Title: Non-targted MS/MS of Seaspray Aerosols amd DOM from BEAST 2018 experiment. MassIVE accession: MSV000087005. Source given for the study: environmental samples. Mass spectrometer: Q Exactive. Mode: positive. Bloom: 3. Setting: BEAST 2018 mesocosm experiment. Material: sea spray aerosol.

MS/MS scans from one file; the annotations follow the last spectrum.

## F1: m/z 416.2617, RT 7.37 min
83.0850, 153 <C6H11+>
87.0434, 24
89.0590, 200 <C4H9O2+>
93.0692, 52 <C7H9+>
111.0795, 109 <C7H11O+>
121.0275, 21
121.0638, 291 <C8H9O+>
129.0899, 240 <C7H13O2+>
133.0638, 18
133.0848, 109 <C6H13O3+>
147.0429, 298 <C9H7O2+>
147.0792, 61 <C10H11O+>
155.1054, 124 <C9H15O2+>
161.0948, 18
165.0534, 93 <C9H9O3+>
165.0897, 234 <C10H13O2+>
171.0790, 18
173.0948, 26
175.0740, 53 <C11H11O2+>
187.1101, 47 <C13H15O+>
198.1024, 22
203.1415, 32
205.1208, 47 <C13H17O2+>
209.0793, 31
209.1153, 34
213.1257, 120 <C15H17O+>
231.1362, 447
249.1465, 46
253.1414, 18
275.1620, 247
293.1725, 255
297.1310, 164
319.1880, 108 <C19H27O4+ (loss of C2H11NO3)>
337.1984, 112 <C19H29O5+ (loss of C2H9NO2)>
363.2138, 52 <C21H31O5+ (loss of 2 H2O + NH3)>
381.2244, 1000 <C21H33O6+ (loss of H2O + NH3)>
## F2: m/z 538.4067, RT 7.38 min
81.0693, 17
93.0692, 22
95.0848, 25
100.0750, 23
105.0692, 17
107.0847, 24
109.1005, 21
111.0796, 19
112.1112, 14
114.0906, 38 <C6H12NO+>
119.0847, 34 <C9H11+>
121.1003, 19
125.0952, 45 <C8H13O+>
126.0904, 38 <C7H12NO+>
133.1001, 15
147.1156, 18
165.1262, 17
173.1313, 62 <C13H17+>
182.1526, 21
194.1526, 16
206.1524, 13
224.1630, 306 <C13H22NO2+>
226.1788, 86 <C13H24NO2+>
236.1990, 18
254.2096, 181 <C15H28NO2+>
264.1940, 64 <C16H26NO2+>
282.2044, 667 <C16H28NO3+>
320.2561, 13
378.2977, 18
444.3439, 48 <C28H46NO3+ (loss of C3H10O3)>
462.3545, 713 <C28H48NO4+ (loss of C3H8O2)>
480.3648, 63 <C28H50NO5+ (loss of C3H6O)>
484.3765, 13
502.3857, 145 <C31H52NO4+ (loss of 2 H2O)>
520.3959, 660 <C31H54NO5+ (loss of H2O)>
538.4067, 1000 <precursor>
## F3: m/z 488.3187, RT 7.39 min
87.0436, 254 <C4H7O2+>
89.0592, 1000 <C4H9O2+>
91.0535, 74 <C7H7+>
93.0693, 82 <C7H9+>
95.0850, 103 <C7H11+>
105.0692, 71 <C8H9+>
107.0846, 90 <C8H11+>
109.1006, 71 <C8H13+>
119.0846, 87 <C9H11+>
121.0640, 156 <C8H9O+>
121.1003, 157 <C9H13+>
133.0640, 157 <C9H9O+>
133.0850, 763 <C6H13O3+>
135.0795, 166 <C9H11O+>
139.1109, 236 <C9H15O+>
147.0795, 183 <C10H11O+>
149.0953, 87 <C10H13O+>
159.0795, 90 <C11H11O+>
161.0951, 328 <C11H13O+>
173.0950, 159 <C12H13O+>
175.1107, 83 <C12H15O+>
187.1105, 128 <C13H15O+>
199.1104, 203 <C14H15O+>
201.1261, 124 <C14H17O+>
205.1211, 100 <C13H17O2+>
215.1418, 128 <C15H19O+>
241.1581, 180 <C17H21O+>
259.1674, 125 <C17H23O2+>
285.1829, 122
303.1938, 137
347.2209, 70
355.2093, 364 <C19H31O6+>
395.2397, 85 <C22H35O6+ (loss of C3H11NO2)>
409.2566, 113 <C23H37O6+ (loss of C2H9NO2)>
435.2712, 672 <C25H39O6+ (loss of 2 H2O + NH3)>
453.2824, 398 <C25H41O7+ (loss of H2O + NH3)>

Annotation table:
F1 (416.2617): Likely formula C21H34O7 ([M+NH4]+, ion C21H38NO7+). Class: Organooxygen compounds.
F2 (538.4067): The ion is C31H56NO6+.
F3 (488.3187): Likely formula C25H42O8 ([M+NH4]+, ion C25H46NO8+). (p = 0.98)
